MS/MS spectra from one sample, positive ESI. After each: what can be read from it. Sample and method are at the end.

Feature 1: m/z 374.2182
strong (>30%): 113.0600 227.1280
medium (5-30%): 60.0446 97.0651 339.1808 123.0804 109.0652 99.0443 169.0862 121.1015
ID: Composition C18H32NO7+; not identified further. Elutes at 415 s.
Assigned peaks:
339.1808 C18H27O6+ loss of H2O + NH3
227.1280 C12H19O4+
169.0862 C9H13O3+
113.0600 C6H9O2+
109.0652 C7H9O+
99.0443 C5H7O2+
97.0651 C6H9O+

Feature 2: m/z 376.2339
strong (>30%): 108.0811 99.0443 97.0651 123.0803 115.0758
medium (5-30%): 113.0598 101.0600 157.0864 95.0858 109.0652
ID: Composition C18H34NO7+; not identified further. Elutes at 400 s.
Assigned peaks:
157.0864 C8H13O3+
115.0758 C6H11O2+
113.0598 C6H9O2+
109.0652 C7H9O+
101.0600 C5H9O2+
99.0443 C5H7O2+
97.0651 C6H9O+
95.0858 C7H11+

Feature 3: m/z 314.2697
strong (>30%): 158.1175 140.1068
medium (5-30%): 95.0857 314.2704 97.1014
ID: Composition C18H36NO3+; not identified further. Elutes at 400 s.
Assigned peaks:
314.2704 C18H36NO3+ precursor
158.1175 C8H16NO2+
140.1068 C8H14NO+
97.1014 C7H13+
95.0857 C7H11+

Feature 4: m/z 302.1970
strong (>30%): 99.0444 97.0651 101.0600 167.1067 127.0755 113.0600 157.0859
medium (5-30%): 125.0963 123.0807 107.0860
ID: Composition C15H28NO5+; not identified further. Elutes at 408 s.
Assigned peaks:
167.1067 C10H15O2+
157.0859 C8H13O3+
127.0755 C7H11O2+
113.0600 C6H9O2+
107.0860 C8H11+
101.0600 C5H9O2+
99.0444 C5H7O2+
97.0651 C6H9O+

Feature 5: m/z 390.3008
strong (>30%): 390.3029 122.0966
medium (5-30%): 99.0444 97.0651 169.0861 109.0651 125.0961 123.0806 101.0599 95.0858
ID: C24H40NO3+; most likely C24H39NO3 as [M+H]+. No structure assigned. Elutes at 407 s.
Assigned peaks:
390.3029 C24H40NO3+ precursor
169.0861 C9H13O3+
122.0966 C8H12N+
109.0651 C7H9O+
101.0599 C5H9O2+
99.0444 C5H7O2+
97.0651 C6H9O+
95.0858 C7H11+

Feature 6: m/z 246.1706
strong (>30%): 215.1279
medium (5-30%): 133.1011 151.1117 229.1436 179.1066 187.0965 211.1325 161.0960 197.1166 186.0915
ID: Composition C12H24NO4+; not identified further. Elutes at 421 s.
Assigned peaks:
229.1436 C12H21O4+ loss of NH3
215.1279 C11H19O4+ loss of CH5N
211.1325 C12H19O3+ loss of H2O + NH3
197.1166 C11H17O3+ loss of CH7NO
187.0965 C9H15O4+ loss of C3H9N
179.1066 C11H15O2+ loss of CH9NO2
161.0960 C11H13O+ loss of CH11NO3
151.1117 C10H15O+ loss of C2H9NO3
133.1011 C10H13+

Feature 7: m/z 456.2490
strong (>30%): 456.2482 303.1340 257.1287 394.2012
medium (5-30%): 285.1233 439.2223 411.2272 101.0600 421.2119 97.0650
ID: Composition C25H34N3O5+; not identified further. Elutes at 406 s.
Assigned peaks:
456.2482 C25H34N3O5+ precursor
439.2223 C25H31N2O5+ loss of NH3
421.2119 C25H29N2O4+ loss of H2O + NH3
411.2272 C24H31N2O4+ loss of CH3NO
394.2012 C24H28NO4+ loss of CH6N2O
303.1340 C16H19N2O4+
285.1233 C16H17N2O3+
257.1287 C15H17N2O2+
101.0600 C5H9O2+
97.0650 C6H9O+

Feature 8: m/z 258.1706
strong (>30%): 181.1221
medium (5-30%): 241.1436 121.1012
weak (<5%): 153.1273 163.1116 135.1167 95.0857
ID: Composition C13H24NO4+; not identified further. Elutes at 419 s.
Assigned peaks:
241.1436 C13H21O4+ loss of NH3
181.1221 C11H17O2+ loss of C2H7NO2
163.1116 C11H15O+ loss of C2H9NO3
153.1273 C10H17O+

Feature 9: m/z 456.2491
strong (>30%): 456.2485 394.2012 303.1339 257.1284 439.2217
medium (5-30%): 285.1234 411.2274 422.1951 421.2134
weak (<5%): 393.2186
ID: Composition C25H34N3O5+; not identified further. Elutes at 421 s.
Assigned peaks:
456.2485 C25H34N3O5+ precursor
439.2217 C25H31N2O5+ loss of NH3
421.2134 C25H29N2O4+ loss of H2O + NH3
411.2274 C24H31N2O4+ loss of CH3NO
394.2012 C24H28NO4+ loss of CH6N2O
393.2186 C24H29N2O3+ loss of CH5NO2
303.1339 C16H19N2O4+
285.1234 C16H17N2O3+
257.1284 C15H17N2O2+

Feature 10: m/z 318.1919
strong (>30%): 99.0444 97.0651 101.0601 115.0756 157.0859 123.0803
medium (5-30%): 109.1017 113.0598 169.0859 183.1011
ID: Composition C15H28NO6+; not identified further. Elutes at 420 s.
Assigned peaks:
183.1011 C10H15O3+
169.0859 C9H13O3+
157.0859 C8H13O3+
115.0756 C6H11O2+
113.0598 C6H9O2+
109.1017 C8H13+
101.0601 C5H9O2+
99.0444 C5H7O2+
97.0651 C6H9O+

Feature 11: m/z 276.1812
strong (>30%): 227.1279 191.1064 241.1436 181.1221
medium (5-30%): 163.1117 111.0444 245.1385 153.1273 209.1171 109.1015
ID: Composition C13H26NO5+; not identified further. Elutes at 397 s.
Assigned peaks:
245.1385 C12H21O5+ loss of CH5N
241.1436 C13H21O4+ loss of H2O + NH3
227.1279 C12H19O4+ loss of CH7NO
209.1171 C12H17O3+ loss of CH9NO2
191.1064 C12H15O2+ loss of CH11NO3
181.1221 C11H17O2+ loss of C2H9NO3
163.1117 C11H15O+
153.1273 C10H17O+
111.0444 C6H7O2+
109.1015 C8H13+

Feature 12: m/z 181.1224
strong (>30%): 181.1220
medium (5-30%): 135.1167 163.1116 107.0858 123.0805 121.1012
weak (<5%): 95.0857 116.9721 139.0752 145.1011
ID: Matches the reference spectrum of Dihydroactinidiolide. Formula C11H16O2, ion [M+H]+, structure CC1(C)CCCC2(C)OC(=O)C=C12. Class: Organoheterocyclic compounds / Benzofurans. Possibly an in-source product of scan 8. Elutes at 417 s.
Assigned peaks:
181.1220 C11H17O2+ precursor
163.1116 C11H15O+ loss of H2O
145.1011 C11H13+ loss of 2 H2O
139.0752 C8H11O2+ loss of C3H6
135.1167 C10H15+ loss of CH2O2
107.0858 C8H11+ loss of C3H6O2
95.0857 C7H11+ loss of C4H6O2

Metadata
Listed for the study as a whole: environmental samples, Synechococcus
Acquired on: Q Exactive
Sample metadata: material: Synechococcus algae extract only; method: positive mode, Q Exactive, MS2 DDA
Title: DOM LCMS Interlab Ring Trial - Lab 2
